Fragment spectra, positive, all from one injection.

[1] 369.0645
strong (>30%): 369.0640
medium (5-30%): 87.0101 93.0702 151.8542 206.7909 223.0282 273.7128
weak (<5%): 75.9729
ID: Unassigned. Eluted at 3.8 min.

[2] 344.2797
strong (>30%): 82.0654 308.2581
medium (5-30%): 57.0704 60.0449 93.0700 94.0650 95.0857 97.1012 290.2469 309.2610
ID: Composition C19H38NO4+; not identified further. (p = 0.99). Eluted at 3.9 min.
Annotated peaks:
- 308.2581: C19H34NO2+
- 290.2469: C19H32NO+
- 97.1012: C7H13+
- 95.0857: C7H11+
- 94.0650: C6H8N+
- 93.0700: C7H9+
- 82.0654: C5H8N+
- 60.0449: C2H6NO+
- 57.0704: C4H9+

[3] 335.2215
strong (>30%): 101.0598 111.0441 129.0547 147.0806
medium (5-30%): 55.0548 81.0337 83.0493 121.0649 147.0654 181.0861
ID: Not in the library, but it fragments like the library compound (CCC=CCC(O)C=CC1C(O)CC2OC(=CCCCC(=O)O)CC21) offset by -15.9949 = -O. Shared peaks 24, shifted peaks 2. So [M+H]+ of C20H30O4. The formula is firmer than the structure. Eluted at 3.9 min.
Annotated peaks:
- 181.0861: C10H13O3+
- 147.0806: C10H11O+
- 147.0654: C6H11O4+
- 129.0547: C6H9O3+
- 121.0649: C8H9O+
- 111.0441: C6H7O2+
- 101.0598: C5H9O2+
- 83.0493: C5H7O+
- 55.0548: C4H7+

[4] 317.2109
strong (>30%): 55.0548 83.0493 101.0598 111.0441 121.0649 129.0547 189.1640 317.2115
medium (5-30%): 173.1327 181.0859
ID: Composition C20H29O3+; not identified further. (p = 1.00). Eluted at 3.9 min.
Annotated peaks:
- 317.2115: precursor
- 189.1640: C14H21+
- 181.0859: C10H13O3+
- 173.1327: C13H17+
- 129.0547: C6H9O3+
- 121.0649: C8H9O+
- 111.0441: C6H7O2+
- 101.0598: C5H9O2+
- 83.0493: C5H7O+
- 55.0548: C4H7+

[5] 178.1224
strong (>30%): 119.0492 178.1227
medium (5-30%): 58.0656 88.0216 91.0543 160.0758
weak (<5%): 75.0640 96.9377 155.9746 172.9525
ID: Composition C11H16NO+; not identified further. (p = 1.00). Eluted at 4.0 min.
Possible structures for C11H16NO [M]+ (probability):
- (3-formylphenyl)methyl-trimethylazanium, C[N+](C)(C)Cc1cccc(C=O)c1: 0.34
- (2-formylphenyl)methyl-trimethylazanium, C[N+](C)(C)Cc1ccccc1C=O: 0.27
- trimethyl(phenacyl)azanium, C[N+](C)(C)CC(=O)c1ccccc1: 0.16
- (4-formylphenyl)methyl-trimethylazanium, C[N+](C)(C)Cc1ccc(C=O)cc1: 0.04
- none of these: 0.19
Annotated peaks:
- 178.1227: precursor
- 119.0492: C8H7O+
- 91.0543: C7H7+
- 58.0656: C3H8N+

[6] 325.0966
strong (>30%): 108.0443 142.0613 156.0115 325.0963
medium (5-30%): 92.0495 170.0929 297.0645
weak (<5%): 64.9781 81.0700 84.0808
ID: Ion C13H17N4O4S+, likely [M+H]+ of C13H16N4O4S; structure open. Class: Benzene and substituted derivatives. (p = 0.99). Eluted at 4.0 min.
Possible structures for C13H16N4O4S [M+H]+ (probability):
- CCOc1nc(NS(=O)(=O)c2ccc(N)cc2)cc(OC)n1 (in silico): 0.09
- CCOc1cc(NS(=O)(=O)c2ccc(N)cc2)nc(OC)n1 (in silico): 0.05
- CCOc1cc(OC)nc(NS(=O)(=O)c2ccc(N)cc2)n1 (in silico): 0.03
- none of these: 0.83
Annotated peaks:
- 325.0963: precursor
- 297.0645: C11H13N4O4S+
- 170.0929: C7H12N3O2+
- 156.0115: C6H6NO2S+
- 142.0613: C5H8N3O2+
- 108.0443: C6H6NO+
- 92.0495: C6H6N+
- 84.0808: C5H10N+

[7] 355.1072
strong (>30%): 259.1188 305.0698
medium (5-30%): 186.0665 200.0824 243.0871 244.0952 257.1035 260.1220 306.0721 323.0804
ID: Ion C14H19N4O5S+, likely [M+H]+ of C14H18N4O5S; structure open. (p = 0.97). Eluted at 4.0 min.
Annotated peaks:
- 323.0804: C13H15N4O4S+
- 305.0698: C13H13N4O3S+
- 259.1188: C13H15N4O2+
- 257.1035: C13H13N4O2+
- 244.0952: C12H12N4O2+•
- 243.0871: C12H11N4O2+
- 200.0824: C11H10N3O+
- 186.0665: C10H8N3O+

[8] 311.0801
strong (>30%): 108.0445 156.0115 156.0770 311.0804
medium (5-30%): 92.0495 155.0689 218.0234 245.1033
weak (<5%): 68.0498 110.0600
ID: Putatively Sulfadimethoxine (C12H14N4O4S, [M+H]+): COc1cc(NS(=O)(=O)c2ccc(N)cc2)nc(OC)n1 Ambiguous: Sulfadoxine (COc1ncnc(NS(=O)(=O)c2ccc(N)cc2)c1OC) fits too. Eluted at 4.1 min.
Annotated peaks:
- 311.0804: precursor
- 245.1033: C12H13N4O2+
- 218.0234: C6H8N3O4S+
- 156.0770: C6H10N3O2+
- 156.0115: C6H6NO2S+
- 110.0600: C6H8NO+
- 108.0445: C6H6NO+
- 92.0495: C6H6N+

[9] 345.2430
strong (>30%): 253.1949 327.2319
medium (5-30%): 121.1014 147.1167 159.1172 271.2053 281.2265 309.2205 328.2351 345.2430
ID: Composition C22H33O3+; not identified further. (p = 1.00). Eluted at 4.1 min.
Possible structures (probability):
- Dinorhyocholic acid, CC(C(=O)O)C1CCC2C3C(O)C(O)C4CC(O)CCC4(C)C3CCC12C as [M+H-2H2O]+: 0.17
- CC1C(=O)OC2CC3C4CCC5CC6OC6CC5(C)C4CCC3(C)C21 as [M+H]+: 0.09
- CC1C(=O)OC2CC3C4CCC5CC(O)C(O)CC5(C)C4CCC3(C)C21 as [M+H-H2O]+: 0.07
- CC(C(=O)O)C1CCC2C3CC(=O)C45CC4CCC5(C)C3CCC12C as [M+H]+: 0.04
- CC1C(=O)OC2CC3C4CCC5CC(=O)CCC5(C)C4CCC3(C)C21 as [M+H]+: 0.04
- none of these: 0.59
Annotated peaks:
- 345.2430: precursor
- 327.2319: C22H31O2+
- 309.2205: C22H29O+
- 281.2265: C21H29+
- 271.2053: C19H27O+
- 253.1949: C19H25+
- 159.1172: C12H15+
- 147.1167: C11H15+
- 121.1014: C9H13+

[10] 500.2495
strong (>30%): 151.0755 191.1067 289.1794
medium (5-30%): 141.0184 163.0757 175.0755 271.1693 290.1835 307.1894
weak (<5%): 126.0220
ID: Ion C24H38NO10+, likely [M+NH4]+ of C24H34O10; structure open. (p = 0.98). Eluted at 4.3 min.
Annotated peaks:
- 289.1794: C18H25O3+
- 271.1693: C18H23O2+
- 191.1067: C12H15O2+
- 175.0755: C11H11O2+
- 163.0757: C10H11O2+
- 151.0755: C9H11O2+
- 141.0184: C6H5O4+

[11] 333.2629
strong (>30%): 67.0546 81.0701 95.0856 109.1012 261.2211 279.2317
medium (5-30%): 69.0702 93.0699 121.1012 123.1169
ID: Ion C18H37O5+, likely [M+H]+ of C18H36O5; structure open. Class: Fatty Acyls. (p = 0.97). Eluted at 4.3 min.
Possible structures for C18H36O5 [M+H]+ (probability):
- CCCCCC(O)C(O)CC(O)CCCCCCCCC(=O)O (in silico): 0.05
- 9,10,13-trihydroxystearic acid, CCCCCC(O)CCC(O)C(O)CCCCCCCC(=O)O: 0.04
- 9,12,13-trihydroxyoctadecanoic acid, CCCCCC(O)C(O)CCC(O)CCCCCCCC(=O)O (in silico): 0.03
- none of these: 0.88
Annotated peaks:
- 279.2317: C18H31O2+
- 261.2211: C18H29O+
- 123.1169: C9H15+
- 121.1012: C9H13+
- 109.1012: C8H13+
- 95.0856: C7H11+
- 93.0699: C7H9+
- 81.0701: C6H9+
- 69.0702: C5H9+
- 67.0546: C5H7+

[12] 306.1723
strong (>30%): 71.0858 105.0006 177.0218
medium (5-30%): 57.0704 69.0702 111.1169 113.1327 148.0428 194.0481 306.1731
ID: Composition C14H28NO4S+; not identified further. (p = 1.00). Eluted at 4.3 min.
Annotated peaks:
- 306.1731: precursor
- 194.0481: C6H12NO4S+
- 177.0218: C6H9O4S+
- 148.0428: C5H10NO2S+
- 113.1327: C8H17+
- 111.1169: C8H15+
- 105.0006: C3H5O2S+
- 71.0858: C5H11+
- 69.0702: C5H9+
- 57.0704: C4H9+

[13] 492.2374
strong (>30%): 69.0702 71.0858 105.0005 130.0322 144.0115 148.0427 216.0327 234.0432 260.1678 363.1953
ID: Ion C21H38N3O8S+, likely [M+H]+ of C21H37N3O8S; structure open. (p = 0.99). Eluted at 4.4 min.
Possible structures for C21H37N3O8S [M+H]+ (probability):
- CCCCC(CC)COC(=O)CCSCC(NC(=O)CCC(N)C(=O)O)C(=O)NCC(=O)O (in silico): 0.13
- CCCCCCCCOC(=O)CCSCC(NC(=O)CCC(N)C(=O)O)C(=O)NCC(=O)O (in silico): 0.04
- none of these: 0.83
Annotated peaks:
- 363.1953: C16H31N2O5S+
- 260.1678: C13H26NO2S+
- 234.0432: C8H12NO5S+
- 216.0327: C8H10NO4S+
- 148.0427: C5H10NO2S+
- 144.0115: C5H6NO2S+
- 130.0322: C5H8NOS+
- 105.0005: C3H5O2S+
- 71.0858: C5H11+
- 69.0702: C5H9+

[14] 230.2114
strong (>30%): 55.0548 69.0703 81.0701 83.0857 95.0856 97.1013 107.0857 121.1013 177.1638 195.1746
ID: Composition C13H28NO2+; not identified further. (p = 0.99). Eluted at 4.4 min.
Annotated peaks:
- 195.1746: C13H23O+
- 177.1638: C13H21+
- 121.1013: C9H13+
- 107.0857: C8H11+
- 97.1013: C7H13+
- 95.0856: C7H11+
- 83.0857: C6H11+
- 81.0701: C6H9+
- 69.0703: C5H9+
- 55.0548: C4H7+

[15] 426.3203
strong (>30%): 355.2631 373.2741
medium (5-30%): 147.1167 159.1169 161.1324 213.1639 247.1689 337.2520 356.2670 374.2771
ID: C24H40O5, [M+NH4]+: cholic acid or an isomer (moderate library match). CC(CCC(=O)O)C1CCC2C3C(O)CC4CC(O)CCC4(C)C3CC(O)C12C. Belongs to Lipids and lipid-like molecules > Steroids and steroid derivatives. Eluted at 4.5 min.
Annotated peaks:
- 373.2741: C24H37O3+
- 355.2631: C24H35O2+
- 337.2520: C24H33O+
- 213.1639: C16H21+
- 161.1324: C12H17+
- 159.1169: C12H15+
- 147.1167: C11H15+

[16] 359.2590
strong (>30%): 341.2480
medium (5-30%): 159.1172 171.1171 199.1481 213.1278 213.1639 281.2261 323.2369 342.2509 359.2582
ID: Composition C23H35O3+; not identified further. (p = 1.00). Eluted at 4.6 min.
Annotated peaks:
- 359.2582: precursor
- 341.2480: C23H33O2+
- 323.2369: C23H31O+
- 281.2261: C21H29+
- 213.1639: C16H21+
- 213.1278: C15H17O+
- 199.1481: C15H19+
- 171.1171: C13H15+
- 159.1172: C12H15+

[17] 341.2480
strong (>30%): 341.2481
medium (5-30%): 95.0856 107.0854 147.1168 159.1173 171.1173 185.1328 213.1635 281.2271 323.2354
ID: Composition C23H33O2+; not identified further. Class: Steroids and steroid derivatives. (p = 1.00) Co-elutes with scan 16, which gives this ion as a fragment: possibly formed in the source. Eluted at 4.6 min.
Annotated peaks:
- 341.2481: precursor
- 281.2271: C21H29+
- 213.1635: C16H21+
- 185.1328: C14H17+
- 171.1173: C13H15+
- 159.1173: C12H15+
- 147.1168: C11H15+
- 107.0854: C8H11+
- 95.0856: C7H11+

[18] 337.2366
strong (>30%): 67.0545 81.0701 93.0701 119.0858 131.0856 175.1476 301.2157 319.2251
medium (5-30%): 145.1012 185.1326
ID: Composition C20H33O4+; not identified further. (p = 1.00). Eluted at 4.6 min.
Possible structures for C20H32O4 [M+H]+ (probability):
- PGB1, CCCCCC(O)C=CC1=C(CCCCCCC(=O)O)C(=O)CC1: 0.24
- none of these: 0.76
Annotated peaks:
- 301.2157: C20H29O2+
- 185.1326: C14H17+
- 175.1476: C13H19+
- 145.1012: C11H13+
- 131.0856: C10H11+
- 119.0858: C9H11+
- 93.0701: C7H9+
- 81.0701: C6H9+
- 67.0545: C5H7+

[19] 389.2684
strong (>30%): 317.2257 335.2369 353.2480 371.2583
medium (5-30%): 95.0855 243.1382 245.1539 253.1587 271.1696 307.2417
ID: Composition C24H37O4+; not identified further. Class: Steroids and steroid derivatives. (p = 1.00). Eluted at 4.6 min.
Annotated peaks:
- 371.2583: C24H35O3+
- 353.2480: C24H33O2+
- 335.2369: C24H31O+
- 317.2257: C24H29+
- 307.2417: C23H31+
- 271.1696: C18H23O2+
- 245.1539: C16H21O2+
- 243.1382: C16H19O2+
- 95.0855: C7H11+

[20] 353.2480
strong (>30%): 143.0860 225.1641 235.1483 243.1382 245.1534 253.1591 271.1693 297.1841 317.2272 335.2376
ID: No confident match or formula. Eluted at 4.6 min.

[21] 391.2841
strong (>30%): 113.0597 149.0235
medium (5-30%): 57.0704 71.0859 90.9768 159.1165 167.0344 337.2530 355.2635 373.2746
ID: Composition C24H39O4+; not identified further. (p = 0.99). Eluted at 4.8 min.
Annotated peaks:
- 373.2746: C24H37O3+
- 355.2635: C24H35O2+
- 337.2530: C24H33O+
- 167.0344: C8H7O4+
- 159.1165: C12H15+
- 149.0235: C8H5O3+
- 113.0597: C6H9O2+
- 71.0859: C5H11+
- 57.0704: C4H9+

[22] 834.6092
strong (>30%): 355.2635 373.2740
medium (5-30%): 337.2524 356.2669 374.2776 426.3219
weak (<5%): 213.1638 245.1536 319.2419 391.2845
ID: Composition C48H84NO10+; not identified further. (p = 0.95). Eluted at 4.9 min.
Annotated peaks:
- 426.3219: C24H44NO5+
- 373.2740: C24H37O3+
- 355.2635: C24H35O2+
- 337.2524: C24H33O+
- 319.2419: C24H31+
- 245.1536: C16H21O2+

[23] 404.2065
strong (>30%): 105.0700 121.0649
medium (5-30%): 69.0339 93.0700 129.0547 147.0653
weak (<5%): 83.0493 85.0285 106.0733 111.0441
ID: Ion C22H30NO6+, likely [M+NH4]+ of C22H26O6; structure open. (p = 0.98). Eluted at 5.0 min.
Possible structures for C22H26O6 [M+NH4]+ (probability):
- Cc1ccc(C2OC3COC(c4ccc(C)cc4)OC3C(C(O)CO)O2)cc1: 0.47
- Cc1ccc(C2OCC(C(O)C(O)C3COC(c4ccc(C)cc4)O3)O2)cc1: 0.09
- Cc1ccccc1C1OC2COC(c3ccccc3C)OC2C(C(O)CO)O1: 0.04
- Cc1ccc(C2OCC(C3OC(c4ccc(C)cc4)OC3C(O)CO)O2)cc1: 0.03
- none of these: 0.37
Annotated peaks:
- 147.0653: C6H11O4+
- 129.0547: C6H9O3+
- 121.0649: C8H9O+
- 111.0441: C6H7O2+
- 105.0700: C8H9+
- 93.0700: C7H9+
- 69.0339: C4H5O+

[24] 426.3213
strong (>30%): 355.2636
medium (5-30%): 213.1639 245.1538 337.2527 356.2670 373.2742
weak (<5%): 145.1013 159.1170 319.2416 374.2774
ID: Putatively cholic acid (C24H40O5, [M+NH4]+): CC(CCC(=O)O)C1CCC2C3C(O)CC4CC(O)CCC4(C)C3CC(O)C12C. (Lipids and lipid-like molecules > Steroids and steroid derivatives). Eluted at 5.0 min.
Annotated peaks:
- 373.2742: C24H37O3+
- 355.2636: C24H35O2+
- 337.2527: C24H33O+
- 213.1639: C16H21+
- 159.1170: C12H15+
- 145.1013: C11H13+

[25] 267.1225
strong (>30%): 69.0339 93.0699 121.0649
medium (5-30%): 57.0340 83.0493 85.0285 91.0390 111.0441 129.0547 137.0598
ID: Composition C14H19O5+; not identified further. (p = 1.00). Eluted at 5.1 min.
Possible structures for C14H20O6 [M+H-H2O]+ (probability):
- Cc1ccc(C2OC(CO)C(O)C(C(O)CO)O2)cc1: 0.06
- Cc1ccc(C2OCC(O)C(C(O)C(O)CO)O2)cc1: 0.06
- none of these: 0.88
Annotated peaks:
- 137.0598: C8H9O2+
- 129.0547: C6H9O3+
- 121.0649: C8H9O+
- 111.0441: C6H7O2+
- 93.0699: C7H9+
- 91.0390: C3H7O3+
- 85.0285: C4H5O2+
- 83.0493: C5H7O+
- 69.0339: C4H5O+
- 57.0340: C3H5O+

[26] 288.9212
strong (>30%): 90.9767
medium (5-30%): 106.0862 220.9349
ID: Unassigned. Eluted at 5.2 min.

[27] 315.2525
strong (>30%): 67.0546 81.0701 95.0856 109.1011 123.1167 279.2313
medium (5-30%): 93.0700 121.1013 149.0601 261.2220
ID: Ion C18H35O4+, likely [M+H]+ of C18H34O4; structure open. (p = 0.80). Eluted at 5.3 min.
Possible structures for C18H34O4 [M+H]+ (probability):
- 18-hydroxy-(9,10)-epoxy-octadecanoate, O=C(O)CCCCCCCC1OC1CCCCCCCCO: 0.10
- none of these: 0.90
Annotated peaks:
- 279.2313: C18H31O2+
- 261.2220: C18H29O+
- 123.1167: C9H15+
- 121.1013: C9H13+
- 109.1011: C8H13+
- 95.0856: C7H11+
- 93.0700: C7H9+
- 81.0701: C6H9+
- 67.0546: C5H7+

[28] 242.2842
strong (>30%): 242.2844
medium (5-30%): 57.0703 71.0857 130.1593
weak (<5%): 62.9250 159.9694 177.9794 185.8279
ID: Composition C16H36N+; not identified further. Class: Organonitrogen compounds. (p = 1.00). Eluted at 5.3 min.
Annotated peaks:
- 242.2844: precursor
- 130.1593: C8H20N+
- 71.0857: C5H11+
- 57.0703: C4H9+

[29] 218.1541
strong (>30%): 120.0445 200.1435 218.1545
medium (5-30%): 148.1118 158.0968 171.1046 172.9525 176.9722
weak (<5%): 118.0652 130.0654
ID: Composition C14H20NO+; not identified further. (p = 0.93). Eluted at 5.4 min.
Annotated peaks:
- 218.1545: precursor
- 200.1435: C14H18N+
- 158.0968: C11H12N+
- 148.1118: C10H14N+
- 120.0445: C7H6NO+

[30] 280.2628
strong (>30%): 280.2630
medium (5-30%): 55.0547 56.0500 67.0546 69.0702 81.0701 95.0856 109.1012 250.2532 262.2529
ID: Composition C18H34NO+; not identified further. (p = 0.99). Eluted at 5.5 min.
Annotated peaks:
- 280.2630: precursor
- 262.2529: C18H32N+
- 250.2532: C17H32N+
- 109.1012: C8H13+
- 95.0856: C7H11+
- 81.0701: C6H9+
- 69.0702: C5H9+
- 67.0546: C5H7+
- 56.0500: C3H6N+
- 55.0547: C4H7+
